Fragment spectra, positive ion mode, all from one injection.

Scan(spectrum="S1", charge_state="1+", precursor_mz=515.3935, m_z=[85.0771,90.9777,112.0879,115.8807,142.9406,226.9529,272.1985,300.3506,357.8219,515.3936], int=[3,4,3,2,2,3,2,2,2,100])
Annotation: No annotation. RT 7.5 min.

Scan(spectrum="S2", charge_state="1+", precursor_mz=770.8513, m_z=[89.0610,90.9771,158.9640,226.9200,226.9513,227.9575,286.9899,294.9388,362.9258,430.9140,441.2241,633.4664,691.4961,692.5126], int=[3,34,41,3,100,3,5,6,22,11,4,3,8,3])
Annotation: Unknown. RT 7.8 min.

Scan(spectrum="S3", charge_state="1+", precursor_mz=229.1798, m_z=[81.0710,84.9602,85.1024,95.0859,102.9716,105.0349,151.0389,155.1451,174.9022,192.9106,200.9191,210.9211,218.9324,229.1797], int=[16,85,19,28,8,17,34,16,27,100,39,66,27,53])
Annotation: Not annotated. RT 8.4 min.

Scan(spectrum="S4", charge_state="1+", precursor_mz=165.1138, m_z=[83.0609,84.9602,102.9706,107.0607,115.9643,116.9723,124.0870,125.0711,125.0823,133.9746,142.9667,148.0868,149.0913,165.1134], int=[24,23,5,59,22,7,100,8,7,7,7,80,7,60], annotation=["C4H7N2+ (C4H6N2 lost)","","","C6H7N2+ (C2H6N2 lost)","","","C6H10N3+ (C2H3N lost)","","C5H9N4+ (C3H4 lost)","","","C8H10N3+ (NH3 lost)","","C8H13N4+ precursor"])
Annotation: The ion is C8H13N4+. RT 7.8 min.

Scan(spectrum="S5", charge_state="1+", precursor_mz=332.3315, m_z=[80.9484,90.9776,91.0547,92.0590,119.0866,124.0881,128.9550,149.0596,206.0076,208.1305,209.1312,240.2684,241.2712,332.3308], int=[6,1,43,3,1,1,3,6,1,1,1,23,5,100], annotation=["","","C7H7+","","","","","","","","","C16H34N+ (C7H8 lost)","","C23H42N+ precursor"])
Annotation: The ion is C23H42N+. Class: Benzene and substituted derivatives. RT 7.7 min.

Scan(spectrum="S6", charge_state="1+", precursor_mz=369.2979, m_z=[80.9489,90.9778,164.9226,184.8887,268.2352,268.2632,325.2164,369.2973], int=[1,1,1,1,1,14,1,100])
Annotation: Unknown. RT 7.7 min.

Scan(spectrum="S7", charge_state="1+", precursor_mz=271.1669, m_z=[84.9611,124.0871,148.0871,155.9745,189.1134,192.9136,213.1139,230.1400,231.1270,240.2327,248.9047,249.8740,254.1397,271.1667], int=[10,36,34,10,22,15,23,51,12,10,11,10,13,100], annotation=["","C6H10N3+","C8H10N3+","","C10H13N4+ (C4H6N2 lost)","","C12H13N4+ (C2H6N2 lost)","C12H16N5+ (C2H3N lost)","","","","","C14H16N5+ (NH3 lost)","C14H19N6+ precursor"])
Annotation: The ion is C14H19N6+. Another ion of the same compound would help confirm this. RT 7.8 min.

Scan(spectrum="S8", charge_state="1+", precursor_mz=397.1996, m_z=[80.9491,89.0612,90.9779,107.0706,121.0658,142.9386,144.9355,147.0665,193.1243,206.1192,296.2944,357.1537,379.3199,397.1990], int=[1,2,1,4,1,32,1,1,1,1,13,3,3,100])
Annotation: Not annotated. RT 7.8 min.

Scan(spectrum="S9", charge_state="1+", precursor_mz=151.0976, m_z=[83.0609,88.0047,95.0607,97.0765,109.0764,110.0716,111.0795,111.0911,112.0876,122.0714,124.0870,134.0713,136.0868,151.0977], int=[12,11,12,8,21,70,100,18,30,8,22,13,11,96], annotation=["C4H7N2+ (C3H4N2 lost)","","C5H7N2+ (C2H4N2 lost)","C5H9N2+ (C2H2N2 lost)","C6H9N2+ (CH2N2 lost)","C5H8N3+ (C2H3N lost)","","C6H11N2+ (CN2 lost)","C5H10N3+ (C2HN lost)","C6H8N3+ (CH3N lost)","C6H10N3+ (HCN lost)","C7H8N3+ (NH3 lost)","","C7H11N4+ precursor"])
Annotation: The ion is C7H11N4+. RT 7.3 min.

Scan(spectrum="S10", charge_state="1+", precursor_mz=153.1134, m_z=[83.0609,85.0766,95.0608,97.0764,109.0764,110.0717,111.0800,111.0919,112.0359,112.0873,113.0897,114.1028,136.0869,153.1133], int=[6,12,21,8,10,21,20,36,5,100,5,5,32,50], annotation=["C4H7N2+ (C3H6N2 lost)","C4H9N2+ (C3H4N2 lost)","C5H7N2+ (C2H6N2 lost)","C5H9N2+ (C2H4N2 lost)","C6H9N2+ (CH4N2 lost)","C5H8N3+ (C2H5N lost)","","C6H11N2+ (CH2N2 lost)","","C5H10N3+ (C2H3N lost)","","C5H12N3+ (C2HN lost)","C7H10N3+ (NH3 lost)","C7H13N4+ precursor"])
Annotation: The ion is C7H13N4+. RT 7.5 min.

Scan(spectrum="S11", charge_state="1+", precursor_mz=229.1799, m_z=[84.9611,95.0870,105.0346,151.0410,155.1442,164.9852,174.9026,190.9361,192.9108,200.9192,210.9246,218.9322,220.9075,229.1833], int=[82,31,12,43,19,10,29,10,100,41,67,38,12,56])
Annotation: No annotation. RT 8.7 min.

Scan(spectrum="S12", charge_state="1+", precursor_mz=243.1359, m_z=[107.9671,110.0715,120.0556,134.0711,136.0871,161.0822,162.0793,163.0999,175.1003,179.0952,202.1086,203.1070,220.1190,243.1360], int=[28,14,12,16,14,79,14,12,15,19,100,15,47,63], annotation=["","C5H8N3+","C6H6N3+","C7H8N3+","C7H10N3+","C8H9N4+ (C4H6N2 lost)","","","","","C10H12N5+ (C2H3N lost)","","","C12H15N6+ precursor"])
Annotation: The ion is C12H15N6+. Another ion of the same compound would help confirm this. RT 7.6 min.

Scan(spectrum="S13", charge_state="1+", precursor_mz=189.1134, m_z=[107.0607,108.0641,118.9493,120.9652,121.9733,123.9727,136.9597,148.0869,149.0237,149.0912,165.9625,189.1135], int=[64,5,2,4,6,2,2,68,2,6,1,100], annotation=["C6H7N2+ (C4H6N2 lost)","","","","","","","C8H10N3+ (C2H3N lost)","","","","C10H13N4+ precursor"])
Annotation: The ion is C10H13N4+. RT 7.8 min.

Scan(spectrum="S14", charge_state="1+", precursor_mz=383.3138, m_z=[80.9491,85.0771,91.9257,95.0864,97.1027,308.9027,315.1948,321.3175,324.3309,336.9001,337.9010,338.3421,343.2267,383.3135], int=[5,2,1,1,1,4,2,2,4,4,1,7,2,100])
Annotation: Unassigned. RT 7.4 min.

Scan(spectrum="S15", charge_state="1+", precursor_mz=230.1401, m_z=[107.0606,124.0871,125.0712,148.0868,149.0712,149.0917,165.9623,172.0867,184.8892,189.1135,190.0999,190.1184,213.1132,230.1399], int=[4,4,1,22,10,2,2,3,2,13,7,2,4,100], annotation=["C6H7N2+","C6H10N3+","","C8H10N3+ (C4H6N2 lost)","","","","C10H10N3+ (C2H6N2 lost)","","C10H13N4+ (C2H3N lost)","","","C12H13N4+ (NH3 lost)","C12H16N5+ precursor"])
Annotation: The ion is C12H16N5+. RT 7.8 min.

Scan(spectrum="S16", charge_state="1+", precursor_mz=192.1244, m_z=[83.0609,109.0764,110.0716,111.0799,111.0919,112.0874,124.0872,134.0712,136.0869,149.0822,150.1044,151.0976,175.0979,192.1243], int=[13,29,58,21,18,29,17,19,20,32,31,52,28,100], annotation=["C4H7N2+","C6H9N2+ (C3H5N3 lost)","C5H8N3+ (C4H6N2 lost)","","C6H11N2+ (C3H3N3 lost)","C5H10N3+ (C4H4N2 lost)","C6H10N3+ (C3H4N2 lost)","C7H8N3+ (C2H6N2 lost)","C7H10N3+ (C2H4N2 lost)","C7H9N4+ (C2H5N lost)","","C7H11N4+ (C2H3N lost)","C9H11N4+ (NH3 lost)","C9H14N5+ precursor"])
Annotation: The ion is C9H14N5+. RT 7.7 min.

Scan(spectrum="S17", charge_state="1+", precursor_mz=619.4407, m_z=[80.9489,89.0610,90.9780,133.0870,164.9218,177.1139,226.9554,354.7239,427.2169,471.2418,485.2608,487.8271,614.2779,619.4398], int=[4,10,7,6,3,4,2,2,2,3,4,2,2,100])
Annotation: Not annotated. RT 7.8 min.

Scan(spectrum="S18", charge_state="1+", precursor_mz=178.1085, m_z=[95.0608,96.0562,97.0764,110.0716,112.0873,120.0559,122.0715,136.0871,137.0821,138.1022,155.9746,161.0819,162.1023,178.1086], int=[26,8,9,26,9,7,6,40,100,10,6,10,9,34], annotation=["C5H7N2+ (C3H5N3 lost)","C4H6N3+ (C4H6N2 lost)","C5H9N2+ (C3H3N3 lost)","C5H8N3+ (C3H4N2 lost)","C5H10N3+ (C3H2N2 lost)","C6H6N3+ (C2H6N2 lost)","C6H8N3+ (C2H4N2 lost)","C7H10N3+ (CH2N2 lost)","C6H9N4+ (C2H3N lost)","C7H12N3+ (CN2 lost)","","C8H9N4+ (NH3 lost)","","C8H12N5+ precursor"])
Annotation: The ion is C8H12N5+. RT 7.7 min.

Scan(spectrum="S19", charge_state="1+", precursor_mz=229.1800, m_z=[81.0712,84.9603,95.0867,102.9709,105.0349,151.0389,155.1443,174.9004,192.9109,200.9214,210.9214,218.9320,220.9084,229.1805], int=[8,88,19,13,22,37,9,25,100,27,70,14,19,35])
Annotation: No confident match or formula. RT 8.2 min.

Scan(spectrum="S20", charge_state="1+", precursor_mz=178.1227, m_z=[88.0229,91.0547,98.9845,105.0712,119.0493,120.0526,121.0663,132.9709,147.0441,155.9743,161.0597,172.9529,174.9847,178.1225], int=[3,15,4,2,50,5,3,2,9,7,4,5,5,100], annotation=["","C7H7+ (C4H9NO lost)","","","C8H7O+ (C3H9N lost)","","","","","","","","","C11H16NO+ precursor"])
Annotation: The ion is C11H16NO+. RT 8.8 min.

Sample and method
Listed for the study as a whole: Homo sapiens, environmental samples
Instrument: Orbitrap (Q-Exactive)
Study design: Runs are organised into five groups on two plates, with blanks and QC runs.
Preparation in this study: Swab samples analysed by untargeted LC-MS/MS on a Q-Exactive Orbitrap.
Material: swab
Accession: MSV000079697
